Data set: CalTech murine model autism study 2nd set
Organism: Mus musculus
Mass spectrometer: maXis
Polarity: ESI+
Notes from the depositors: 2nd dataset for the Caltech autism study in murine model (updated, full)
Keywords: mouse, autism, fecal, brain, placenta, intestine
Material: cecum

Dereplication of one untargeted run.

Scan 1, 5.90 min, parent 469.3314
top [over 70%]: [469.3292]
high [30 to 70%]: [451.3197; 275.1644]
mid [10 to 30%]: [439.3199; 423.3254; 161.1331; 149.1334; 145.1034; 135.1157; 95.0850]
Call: Ion formula C30H45O4+; adduct and structure open.
Fragment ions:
469.3292: C30H45O4+ precursor
451.3197: C30H43O3+ loss of H2O
439.3199: C29H43O3+ loss of CH2O
423.3254: C29H43O2+ loss of CH2O2
275.1644: C17H23O3+
161.1331: C12H17+
149.1334: C11H17+
135.1157: C10H15+
95.0850: C7H11+

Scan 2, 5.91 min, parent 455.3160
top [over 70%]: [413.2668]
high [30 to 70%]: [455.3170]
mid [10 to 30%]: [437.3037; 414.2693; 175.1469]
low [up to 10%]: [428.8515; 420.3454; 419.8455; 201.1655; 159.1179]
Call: Ion formula probably C29H43O4+.
Fragment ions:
455.3170: C29H43O4+ precursor
437.3037: C29H41O3+ loss of H2O
413.2668: C26H37O4+ loss of C3H6
175.1469: C13H19+
159.1179: C12H15+

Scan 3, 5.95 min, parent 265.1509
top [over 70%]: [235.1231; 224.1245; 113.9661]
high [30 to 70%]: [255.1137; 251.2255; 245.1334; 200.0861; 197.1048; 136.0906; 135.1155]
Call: No annotation.

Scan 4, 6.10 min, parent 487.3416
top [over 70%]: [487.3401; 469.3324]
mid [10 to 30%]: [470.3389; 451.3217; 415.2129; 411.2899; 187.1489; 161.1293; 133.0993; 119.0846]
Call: Ion formula C30H47O5+; adduct and structure open.
Fragment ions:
487.3401: C30H47O5+ precursor
470.3389: C30H46O4+•
469.3324: C30H45O4+ loss of H2O
451.3217: C30H43O3+ loss of 2 H2O
411.2899: C27H39O3+ loss of C3H8O2
187.1489: C14H19+
119.0846: C9H11+

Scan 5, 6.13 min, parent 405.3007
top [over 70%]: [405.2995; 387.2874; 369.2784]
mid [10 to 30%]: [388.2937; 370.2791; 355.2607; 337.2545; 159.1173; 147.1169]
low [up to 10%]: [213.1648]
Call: Likely formula C25H40O4 ([M+H]+, ion C25H41O4+).
Fragment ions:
405.2995: C25H41O4+ precursor
387.2874: C25H39O3+ loss of H2O
369.2784: C25H37O2+ loss of 2 H2O
355.2607: C24H35O2+ loss of CH6O2
337.2545: C24H33O+ loss of CH8O3
213.1648: C16H21+
159.1173: C12H15+
147.1169: C11H15+

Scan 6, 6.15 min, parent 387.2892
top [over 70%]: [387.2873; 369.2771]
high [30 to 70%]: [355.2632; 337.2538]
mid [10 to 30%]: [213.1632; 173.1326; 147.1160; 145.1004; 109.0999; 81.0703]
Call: Ion formula C25H39O3+; adduct and structure open. Likely class: Steroids and steroid derivatives.
Fragment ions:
387.2873: C25H39O3+ precursor
369.2771: C25H37O2+ loss of H2O
355.2632: C24H35O2+ loss of CH4O
337.2538: C24H33O+ loss of CH6O2
213.1632: C16H21+
173.1326: C13H17+
147.1160: C11H15+
145.1004: C11H13+
81.0703: C6H9+

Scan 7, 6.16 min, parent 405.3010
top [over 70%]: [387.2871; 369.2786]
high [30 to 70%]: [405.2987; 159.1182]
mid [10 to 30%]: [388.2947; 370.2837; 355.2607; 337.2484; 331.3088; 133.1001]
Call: Likely formula C25H40O4 ([M+H]+, ion C25H41O4+). Likely class: Steroids and steroid derivatives.
Fragment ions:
405.2987: C25H41O4+ precursor
388.2947: C25H40O3+•
387.2871: C25H39O3+ loss of H2O
369.2786: C25H37O2+ loss of 2 H2O
355.2607: C24H35O2+ loss of CH6O2
133.1001: C10H13+

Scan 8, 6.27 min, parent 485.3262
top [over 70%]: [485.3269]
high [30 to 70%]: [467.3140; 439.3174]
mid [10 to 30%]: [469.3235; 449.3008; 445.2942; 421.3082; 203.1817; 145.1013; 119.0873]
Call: Ion formula C30H45O5+; adduct and structure open.
Fragment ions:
485.3269: C30H45O5+ precursor
467.3140: C30H43O4+ loss of H2O
445.2942: C27H41O5+ loss of C3H4
439.3174: C29H43O3+ loss of CH2O2
421.3082: C29H41O2+ loss of CH2O2 + H2O
145.1013: C11H13+
Ranked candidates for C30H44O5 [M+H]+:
C=C(C)C1CCC2(C(=O)O)CCC3(C(=O)O)C(CCC4C5(C)CCC(=O)C(C)(C)C5CCC43C)C12: 0.20
CC1(C(=O)O)CCC2(C)CCC3(C)C(=CC(=O)C4C5(C)CCC(=O)OC(C)(C)C5CCC43C)C2C1: 0.05
none of these: 0.75

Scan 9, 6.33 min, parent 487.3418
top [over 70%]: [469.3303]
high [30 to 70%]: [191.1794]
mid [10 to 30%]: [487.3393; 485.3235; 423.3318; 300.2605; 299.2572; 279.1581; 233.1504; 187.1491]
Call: Likely formula C30H46O5 ([M+H]+, ion C30H47O5+).
Fragment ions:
487.3393: C30H47O5+ precursor
469.3303: C30H45O4+ loss of H2O
299.2572: C18H35O3+
279.1581: C16H23O4+
191.1794: C14H23+
187.1491: C14H19+
Ranked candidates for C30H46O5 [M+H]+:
CC1(C(=O)O)CCC2(C(=O)O)CCC3(C)C(=CCC4C5(C)CCC(O)C(C)(C)C5CCC43C)C2C1: 0.19
none of these: 0.81

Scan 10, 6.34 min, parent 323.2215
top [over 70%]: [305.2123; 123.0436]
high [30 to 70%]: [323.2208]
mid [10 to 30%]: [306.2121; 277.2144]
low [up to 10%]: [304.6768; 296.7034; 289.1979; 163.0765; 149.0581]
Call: Likely formula C19H30O4 ([M+H]+, ion C19H31O4+).
Fragment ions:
323.2208: C19H31O4+ precursor
305.2123: C19H29O3+ loss of H2O
277.2144: C18H29O2+ loss of CH2O2
163.0765: C10H11O2+
123.0436: C7H7O2+
Ranked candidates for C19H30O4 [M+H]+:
O=C(O)CCCCCCCCCCCCc1cc(O)cc(O)c1 (in silico): 0.17
none of these: 0.83

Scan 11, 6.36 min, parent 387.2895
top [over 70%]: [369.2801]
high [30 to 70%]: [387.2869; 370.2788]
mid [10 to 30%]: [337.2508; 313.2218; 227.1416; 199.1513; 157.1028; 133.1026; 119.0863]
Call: Ion formula C25H39O3+; adduct and structure open.
Fragment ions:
369.2801: C25H37O2+ loss of H2O
337.2508: C24H33O+ loss of CH6O2
227.1416: C16H19O+
119.0863: C9H11+

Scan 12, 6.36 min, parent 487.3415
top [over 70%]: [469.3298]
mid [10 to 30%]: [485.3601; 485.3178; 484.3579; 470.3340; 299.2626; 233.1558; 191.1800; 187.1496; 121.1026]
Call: Likely formula C30H46O5 ([M+H]+, ion C30H47O5+). Likely class: Prenol lipids.
Fragment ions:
469.3298: C30H45O4+ loss of H2O
191.1800: C14H23+
187.1496: C14H19+
Ranked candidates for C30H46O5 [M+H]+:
CC1(C(=O)O)CCC2(C(=O)O)CCC3(C)C(=CCC4C5(C)CCC(O)C(C)(C)C5CCC43C)C2C1: 0.19
none of these: 0.81

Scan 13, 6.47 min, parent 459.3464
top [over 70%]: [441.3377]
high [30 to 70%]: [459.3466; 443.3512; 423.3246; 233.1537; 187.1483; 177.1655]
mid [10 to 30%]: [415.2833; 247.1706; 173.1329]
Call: Ion formula C29H47O4+; adduct and structure open. Likely class: Prenol lipids.
Fragment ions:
459.3466: C29H47O4+ precursor
441.3377: C29H45O3+ loss of H2O
423.3246: C29H43O2+ loss of 2 H2O
415.2833: C26H39O4+ loss of C3H8
247.1706: C16H23O2+
233.1537: C15H21O2+
187.1483: C14H19+
173.1329: C13H17+

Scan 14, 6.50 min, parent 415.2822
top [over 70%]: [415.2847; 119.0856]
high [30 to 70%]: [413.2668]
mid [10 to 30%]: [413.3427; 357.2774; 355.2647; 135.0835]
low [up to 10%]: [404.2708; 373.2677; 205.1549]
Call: Ion formula C24H40NaO4+; adduct and structure open.
Fragment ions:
415.2847: C24H40NaO4+ precursor
355.2647: C24H35O2+ loss of H5NaO2
205.1549: C12H22NaO+
119.0856: C9H11+
Ranked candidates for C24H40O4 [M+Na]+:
ChenoDeoxyCholic acid, CC(CCC(=O)O)C1CCC2C3C(O)CC4CC(O)CCC4(C)C3CCC12C: 0.06
Deoxycholic acid, CC(CCC(=O)O)C1CCC2C3CCC4CC(O)CCC4(C)C3CC(O)C12C: 0.05
none of these: 0.89

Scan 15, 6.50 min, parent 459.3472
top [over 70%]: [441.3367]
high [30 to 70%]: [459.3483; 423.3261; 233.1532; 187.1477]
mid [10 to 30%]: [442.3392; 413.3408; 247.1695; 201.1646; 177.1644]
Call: Ion formula C29H47O4+; adduct and structure open. Likely class: Prenol lipids.
Fragment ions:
459.3483: C29H47O4+ precursor
441.3367: C29H45O3+ loss of H2O
423.3261: C29H43O2+ loss of 2 H2O
413.3408: C28H45O2+ loss of CH2O2
247.1695: C16H23O2+
233.1532: C15H21O2+
201.1646: C15H21+
187.1477: C14H19+
177.1644: C13H21+

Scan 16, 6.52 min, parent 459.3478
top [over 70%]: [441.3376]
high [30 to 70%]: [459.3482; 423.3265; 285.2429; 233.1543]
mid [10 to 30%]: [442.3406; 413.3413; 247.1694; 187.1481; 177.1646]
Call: Ion formula C29H47O4+; adduct and structure open.
Fragment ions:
459.3482: C29H47O4+ precursor
441.3376: C29H45O3+ loss of H2O
423.3265: C29H43O2+ loss of 2 H2O
413.3413: C28H45O2+ loss of CH2O2
285.2429: C17H33O3+
247.1694: C16H23O2+
233.1543: C15H21O2+
187.1481: C14H19+
177.1646: C13H21+

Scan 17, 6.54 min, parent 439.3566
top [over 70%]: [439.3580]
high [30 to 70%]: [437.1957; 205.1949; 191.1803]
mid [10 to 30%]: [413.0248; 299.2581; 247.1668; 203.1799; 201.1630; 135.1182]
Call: Ion formula C30H47O2+; adduct and structure open. Likely class: Prenol lipids.
Fragment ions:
439.3580: C30H47O2+ precursor
205.1949: C15H25+
203.1799: C15H23+
201.1630: C15H21+
191.1803: C14H23+

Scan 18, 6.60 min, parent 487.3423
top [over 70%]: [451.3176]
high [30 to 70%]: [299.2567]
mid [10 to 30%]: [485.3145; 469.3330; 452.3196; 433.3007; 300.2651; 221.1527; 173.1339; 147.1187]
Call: Ion formula C30H47O5+; adduct and structure open.
Fragment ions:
469.3330: C30H45O4+ loss of H2O
451.3176: C30H43O3+ loss of 2 H2O
299.2567: C18H35O3+
221.1527: C14H21O2+
173.1339: C13H17+

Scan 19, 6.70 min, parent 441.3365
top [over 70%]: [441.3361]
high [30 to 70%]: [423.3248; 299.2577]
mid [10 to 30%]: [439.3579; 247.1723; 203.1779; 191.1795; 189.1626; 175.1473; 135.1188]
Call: Ion formula C29H45O3+; adduct and structure open.
Fragment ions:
441.3361: C29H45O3+ precursor
423.3248: C29H43O2+ loss of H2O
299.2577: C18H35O3+
191.1795: C14H23+
189.1626: C14H21+
175.1473: C13H19+

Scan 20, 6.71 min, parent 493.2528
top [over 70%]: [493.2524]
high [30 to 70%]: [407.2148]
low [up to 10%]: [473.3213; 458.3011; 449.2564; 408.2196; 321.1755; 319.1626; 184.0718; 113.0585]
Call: No annotation.

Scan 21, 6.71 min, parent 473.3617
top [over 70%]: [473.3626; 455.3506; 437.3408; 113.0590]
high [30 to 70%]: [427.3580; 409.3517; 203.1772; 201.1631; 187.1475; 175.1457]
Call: Likely formula C30H48O4 ([M+H]+, ion C30H49O4+).
Fragment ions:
473.3626: C30H49O4+ precursor
455.3506: C30H47O3+ loss of H2O
437.3408: C30H45O2+ loss of 2 H2O
427.3580: C29H47O2+ loss of CH2O2
201.1631: C15H21+
187.1475: C14H19+
113.0590: C6H9O2+
Ranked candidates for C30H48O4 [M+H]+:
Maslinic acid, CC1(C)CCC2(C(=O)O)CCC3(C)C(=CCC4C5(C)CC(O)C(O)C(C)(C)C5CCC43C)C2C1: 0.16
alphitolic acid, C=C(C)C1CCC2(C(=O)O)CCC3(C)C(CCC4C5(C)CC(O)C(O)C(C)(C)C5CCC43C)C12: 0.10
Echinocystic acid, CC1(C)CCC2(C(=O)O)C(O)CC3(C)C(=CCC4C5(C)CCC(O)C(C)(C)C5CCC43C)C2C1: 0.09
Rubifolic acid, CC1C(CO)CCC2(C(=O)O)CCC3(C)C(=CCC4C5(C)CCC(O)C(C)(C)C5CCC43C)C12: 0.05
mesembryanthemoidigenic acid, CC1(CO)CCC2(C(=O)O)CCC3(C)C(=CCC4C5(C)CCC(O)C(C)(C)C5CCC43C)C2C1: 0.05
none of these: 0.55

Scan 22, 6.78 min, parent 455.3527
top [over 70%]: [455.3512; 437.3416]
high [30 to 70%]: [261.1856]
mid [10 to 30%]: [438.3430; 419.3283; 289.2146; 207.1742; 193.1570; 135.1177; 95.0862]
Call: Ion formula C30H47O3+; adduct and structure open. Likely class: Prenol lipids.
Fragment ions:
455.3512: C30H47O3+ precursor
437.3416: C30H45O2+ loss of H2O
419.3283: C30H43O+ loss of 2 H2O
289.2146: C19H29O2+
261.1856: C17H25O2+
207.1742: C14H23O+
135.1177: C10H15+
95.0862: C7H11+

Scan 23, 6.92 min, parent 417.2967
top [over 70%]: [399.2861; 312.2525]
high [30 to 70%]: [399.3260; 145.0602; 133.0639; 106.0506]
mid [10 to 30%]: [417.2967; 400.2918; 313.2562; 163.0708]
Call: Likely formula C21H40N2O6 ([M+H]+, ion C21H41N2O6+).
Fragment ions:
417.2967: C21H41N2O6+ precursor
399.2861: C21H39N2O5+ loss of H2O
312.2525: C18H34NO3+
163.0708: C5H11N2O4+
145.0602: C5H9N2O3+
133.0639: C9H9O+
106.0506: C3H8NO3+
Ranked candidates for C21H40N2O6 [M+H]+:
CCCCCCCCCCCCCC(O)CC(=O)NCC(=O)NC(CO)C(=O)O (in silico): 0.13
CC(C)CCCCCCCCCCC(O)CC(=O)NCC(=O)NC(CO)C(=O)O (in silico): 0.05
none of these: 0.82

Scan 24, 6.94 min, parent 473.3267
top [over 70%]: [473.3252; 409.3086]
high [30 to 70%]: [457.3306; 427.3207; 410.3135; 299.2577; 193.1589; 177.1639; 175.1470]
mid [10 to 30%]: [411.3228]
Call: Likely formula C29H44O5 ([M+H]+, ion C29H45O5+).
Fragment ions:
473.3252: C29H45O5+ precursor
427.3207: C28H43O3+ loss of CH2O2
411.3228: C28H43O2+ loss of CH2O3
409.3086: C28H41O2+ loss of CH2O2 + H2O
299.2577: C18H35O3+
193.1589: C13H21O+
177.1639: C13H21+
175.1470: C13H19+

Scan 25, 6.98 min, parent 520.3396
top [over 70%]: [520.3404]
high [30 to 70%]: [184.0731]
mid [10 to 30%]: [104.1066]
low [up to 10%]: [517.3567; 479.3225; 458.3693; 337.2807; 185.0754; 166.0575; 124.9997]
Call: LPC 18:2, C26H50NO7P, [M+H]+; lysophosphatidylcholine by its class-specific fragments.
Fragment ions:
520.3404: C26H51NO7P+ precursor
184.0731: C5H15NO4P+
124.9997: C2H6O4P+
104.1066: C5H14NO+

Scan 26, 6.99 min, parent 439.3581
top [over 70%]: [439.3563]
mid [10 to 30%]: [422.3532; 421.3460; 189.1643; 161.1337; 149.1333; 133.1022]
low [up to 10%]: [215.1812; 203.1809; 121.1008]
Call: Ion formula C30H47O2+; adduct and structure open.
Fragment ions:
422.3532: C30H46O+•
421.3460: C30H45O+ loss of H2O
215.1812: C16H23+
203.1809: C15H23+
189.1643: C14H21+
161.1337: C12H17+
149.1333: C11H17+
133.1022: C10H13+
121.1008: C9H13+

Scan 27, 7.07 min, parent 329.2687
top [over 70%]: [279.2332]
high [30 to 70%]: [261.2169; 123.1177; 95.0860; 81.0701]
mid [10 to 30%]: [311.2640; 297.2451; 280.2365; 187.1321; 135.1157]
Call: Ion formula C19H37O4+; adduct and structure open.
Fragment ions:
279.2332: C18H31O2+ loss of CH6O2
187.1321: C10H19O3+
135.1157: C10H15+
123.1177: C9H15+
95.0860: C7H11+
81.0701: C6H9+

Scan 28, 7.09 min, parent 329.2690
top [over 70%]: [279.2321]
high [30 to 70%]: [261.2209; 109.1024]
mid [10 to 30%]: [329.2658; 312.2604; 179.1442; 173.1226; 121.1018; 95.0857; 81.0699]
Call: Likely formula C19H36O4 ([M+H]+, ion C19H37O4+).
Fragment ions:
329.2658: C19H37O4+ precursor
279.2321: C18H31O2+ loss of CH6O2
261.2209: C18H29O+ loss of CH8O3
179.1442: C12H19O+
121.1018: C9H13+
109.1024: C8H13+
95.0857: C7H11+
81.0699: C6H9+

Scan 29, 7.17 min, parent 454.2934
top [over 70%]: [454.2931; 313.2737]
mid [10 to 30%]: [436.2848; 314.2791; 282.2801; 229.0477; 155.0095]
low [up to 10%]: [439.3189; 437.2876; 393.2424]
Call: lysophosphatidylethanolamine; LPE 16:0; C21H44NO7P; [M+H]+.
Fragment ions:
454.2931: C21H45NO7P+ precursor
436.2848: C21H43NO6P+ loss of H2O
393.2424: C19H38O6P+ loss of C2H7NO
313.2737: C19H37O3+
282.2801: C18H36NO+
229.0477: C6H14O7P+
155.0095: C3H8O5P+

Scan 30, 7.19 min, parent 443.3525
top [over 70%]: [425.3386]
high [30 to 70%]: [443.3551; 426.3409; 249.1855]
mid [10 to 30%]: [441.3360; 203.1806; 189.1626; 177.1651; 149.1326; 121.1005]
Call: Ion formula C29H47O3+; adduct and structure open.
Fragment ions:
443.3551: C29H47O3+ precursor
425.3386: C29H45O2+ loss of H2O
249.1855: C16H25O2+
203.1806: C15H23+
189.1626: C14H21+
177.1651: C13H21+
149.1326: C11H17+
121.1005: C9H13+
